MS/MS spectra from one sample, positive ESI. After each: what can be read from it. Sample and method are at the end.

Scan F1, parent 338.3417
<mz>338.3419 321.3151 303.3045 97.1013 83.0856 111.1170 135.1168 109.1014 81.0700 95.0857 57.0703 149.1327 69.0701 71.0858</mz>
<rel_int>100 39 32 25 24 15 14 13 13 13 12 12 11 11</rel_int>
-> C22H43NO, seen as [M+H]+: FA 22:1 amide. Belongs to fatty acid amide.

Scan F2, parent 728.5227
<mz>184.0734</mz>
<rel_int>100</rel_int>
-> Fragments are those of a phosphatidylcholine. Mass fits PC 32:3, C40H74NO8P, as [M+H]+.

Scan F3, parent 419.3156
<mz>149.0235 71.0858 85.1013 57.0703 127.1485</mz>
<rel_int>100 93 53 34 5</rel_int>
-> Level 4: C26H43O4+.

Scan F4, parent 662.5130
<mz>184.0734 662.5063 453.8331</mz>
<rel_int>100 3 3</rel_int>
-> [M+H]+ of PC O-28:1, C36H72NO7P (rule-based lipid annotation).

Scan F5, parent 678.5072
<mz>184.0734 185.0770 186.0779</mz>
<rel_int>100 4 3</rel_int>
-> Lipid PC 28:0 (C36H72NO8P, [M+H]+); chains and positions are not fixed.

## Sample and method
Species: Homo sapiens
Acquired on: Thermo Q Exactive Orbitrap
Sample: extract: butanol-methanol (1:1); strain: LNCaP AI; method: positive polarity, reversed-phase C18; material: LNCaP AI cells; chromatography: Reversed phase; Acquity CSH C18 (100 x 2.1mm, 1.7um)
Dataset: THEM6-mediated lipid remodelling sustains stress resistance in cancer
